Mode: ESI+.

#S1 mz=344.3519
top [above 50% of base peak]: 344.3529 [precursor] | high [15-50%]: 88.0764 [C4H10NO+] | mid [4-15%]: 106.0868 [C4H12NO2+]; 70.0660 [C4H8N+]; 57.0708 [C4H9+]; 71.0863 [C5H11+]; 326.3428 [C21H44NO+ (loss of H2O)] | low [below 4%]: 283.2637; 102.0919 [C5H12NO+]; 85.1020 [C6H13+]; 184.0739
Result: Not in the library, but it fragments like 2,2'-(Tetradecylimino)diethanol (CCCCCCCCCCCCCCN(CCO)CCO) offset by +42.0470 = +C3H6. Ion C21H46NO2+, neutral C21H45NO2. Suggests C3H6 more (longer chain). Treat the relationship as a lead only. RT = 177 s

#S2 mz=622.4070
top [above 50% of base peak]: 184.0739 [C5H15NO4P+] | high [15-50%]: 86.0971 [C5H12N+]; 125.0003 [C2H6O4P+] | mid [4-15%]: 622.4084 [precursor]; 60.0816 [C3H10N+]; 481.3924 [C29H53O5+ (loss of C2H8NO4P)]; 95.0862 [C7H11+]
Result: The ion is C31H61NO9P+. Likely class: Glycerophospholipids. (p = 1.00). RT = 191 s

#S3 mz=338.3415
top [above 50% of base peak]: 338.3422 [precursor]; 69.0707 [C5H9+] | high [15-50%]: 83.0862 [C6H11+]; 57.0708 [C4H9+]; 97.1018 [C7H13+]; 55.0551 [C4H7+]; 321.3156; 81.0706 [C6H9+]; 95.0862 [C7H11+]; 71.0863 [C5H11+]; 303.3050 | mid [4-15%]: 135.1172 [C10H15+]; 109.1017 [C8H13+]; 67.0550 [C5H7+]; 121.1016 [C9H13+]; 111.1173 [C8H15+]; 93.0705 [C7H9+]; 100.0763 [C5H10NO+]
Result: The ion is C22H44NO+. Likely class: Fatty Acyls. (p = 1.00). RT = 211 s

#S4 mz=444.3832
top [above 50% of base peak]: 444.3847 [precursor] | mid [4-15%]: 159.1175 [C12H15+]; 367.3378 [C27H43+ (loss of C2H7NO2)]; 95.0861 [C7H11+]; 173.1331 [C13H17+]; 81.0705 [C6H9+]; 426.3729; 161.1331 [C12H17+]; 107.0862 [C8H11+]; 119.0862 [C9H11+]; 69.0708 [C5H9+]; 93.0706 [C7H9+]; 60.0452 [C2H6NO+] | low [below 4%]: 145.1021 [C11H13+]; 105.0705 [C8H9+]; 147.1172 [C11H15+]; 131.0864 [C10H11+]; 70.0658 [C4H8N+]
Result: Ion C29H50NO2+, likely [M+H]+ of C29H49NO2; structure open. Likely class: Steroids and steroid derivatives. (p = 0.75). RT = 234 s.
Structure candidates for C29H49NO2 [M+H]+, most likely first: 0.05 CC(=O)NC1CCC2(C)C(C1)C(=O)CC1C2CCC2(C)C(C(C)CCCC(C)C)CCC12 (in silico) | 0.04 CC(=O)NC1CCC2(C)C3CCC4(C)C(C(C)CCCC(C)C)CCC4C3CC3OC32C1 (in silico) | 0.03 CC(=O)NC1CCC2(C)C(CCC3C2CCC2(C)C3CC(=O)C2C(C)CCCC(C)C)C1 | 0.88 not listed

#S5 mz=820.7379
top [above 50% of base peak]: 184.0739 [C9H12O4+•]; 547.4745 [C35H63O4+]; 575.5042; 523.4746 [C33H63O4+]; 95.0862 [C7H11+]; 81.0706 [C6H9+] | high [15-50%]: 67.0551 [C5H7+]; 57.0708 [C4H9+]; 86.0972 [C5H12N+]; 71.0864 [C5H11+]; 69.0707 [C5H9+]; 109.1017 [C8H13+]; 105.0705 [C8H9+] | mid [4-15%]: 549.4877; 85.1018 [C6H13+]; 79.0551 [C6H7+]; 93.0704 [C7H9+]; 125.0001
Result: The ion is best explained as C51H98NO6+. RT = 304 s

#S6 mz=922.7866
top [above 50% of base peak]: 601.5201 [C39H69O4+]; 67.0551 [C5H7+]; 81.0707 [C6H9+]; 91.0549 [C7H7+]; 95.0863 [C7H11+] | high [15-50%]: 93.0705 [C7H9+]; 79.0550 [C6H7+]; 105.0704 [C8H9+]; 69.0708 [C5H9+]; 119.0863 [C9H11+]; 623.5027; 109.1019 [C8H13+]; 107.0863 [C8H11+]; 131.0859 [C10H11+]; 133.1016 [C10H13+]; 337.2748 [C21H37O3+]; 83.0863 [C6H11+]; 603.5378 [C39H71O4+]
Result: triacylglycerol; TG 56:7; C59H100O6; [M+NH4]+. RT = 320 s

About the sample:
Organism or sample type: Mus musculus
MS platform: Q Exactive Plus
Method: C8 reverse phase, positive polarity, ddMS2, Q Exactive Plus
Material: lung tissue
Treatment: uninfected control
Extract: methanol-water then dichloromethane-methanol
Health: healthy
Latitude and longitude as deposited: 35.19 N, 97.44 W
Data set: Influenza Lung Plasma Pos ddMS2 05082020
